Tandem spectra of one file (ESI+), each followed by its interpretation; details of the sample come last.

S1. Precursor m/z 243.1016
- 243.1013(100%) C15H15O3+ precursor
- 189.0531(59%) C11H9O3+ (loss of C4H6)
- 201.0539(21%) C12H9O3+ (loss of C3H6)
- 190.0628(19%)
- 175.0286(17%)
- 159.0490(14%)
- 141.0690(13%) C11H9+
- 187.0404(13%) C11H7O3+ (loss of C4H8)
- 98.1006(9%)
- 185.0631(9%)
- 103.0518(9%)
- 173.1454(9%)
- 129.0712(9%) C10H9+
- 77.0410(8%)
ID: Ion formula C15H15O3+; adduct and structure open. Likely class: Coumarins and derivatives. (p = 0.99). tR 15.0 min.

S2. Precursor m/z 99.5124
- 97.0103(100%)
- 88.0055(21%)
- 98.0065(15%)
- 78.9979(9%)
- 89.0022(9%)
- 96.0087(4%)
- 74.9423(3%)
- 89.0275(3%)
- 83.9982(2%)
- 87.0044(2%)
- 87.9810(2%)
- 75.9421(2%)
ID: Unknown. tR 14.7 min.

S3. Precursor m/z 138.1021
- 138.1029(100%) C7H12N3+ precursor
- 95.0609(7%) C5H7N2+ (loss of C2H5N)
- 116.9740(7%)
- 122.0837(4%)
ID: Likely formula C7H11N3 ([M+H]+, ion C7H12N3+). (p = 0.91). tR 14.4 min.
Structure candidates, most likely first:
- 5-methyl-3,4,6,7-tetrahydroimidazo[4,5-c]pyridine, CN1CCc2nc[nH]c2C1 as [M+H]+ (0.15)
- 4-(aziridin-1-ylmethyl)-1-methylpyrazole, Cn1cc(CN2CC2)cn1 as [M+H]+ (0.06)
- 1-(3-ethenylimidazol-1-ium-1-yl)ethanamine, C=Cn1cc[n+](C(C)N)c1 as [M]+ (0.04)
- something else (0.75)

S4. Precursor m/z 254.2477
- 254.2489(100%) C16H32NO+ precursor
- 212.2365(40%) C14H30N+ (loss of C2H2O)
- 97.1021(16%) C7H13+
- 83.0820(6%)
- 86.0951(6%) C5H12N+
- 213.2481(5%)
- 90.9732(4%)
- 139.1480(3%) C10H19+
- 195.2074(3%)
- 184.8871(3%)
- 184.0857(3%)
- 212.1954(3%)
ID: Likely formula C16H31NO ([M+H]+, ion C16H32NO+). (p = 0.93). tR 14.6 min.

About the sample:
Organism or sample type: Citrus sinensis
MS platform: maXis 4G
Preparation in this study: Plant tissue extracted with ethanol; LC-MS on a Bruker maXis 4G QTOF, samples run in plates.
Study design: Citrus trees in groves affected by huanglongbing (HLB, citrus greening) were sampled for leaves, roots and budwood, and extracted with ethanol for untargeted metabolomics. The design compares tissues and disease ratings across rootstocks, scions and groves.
Genotype: rootstock: Sour Orange
Material: Roots
Health: Sick
Hlb disease rating: 3.5
Strain: Parson Brown
Title: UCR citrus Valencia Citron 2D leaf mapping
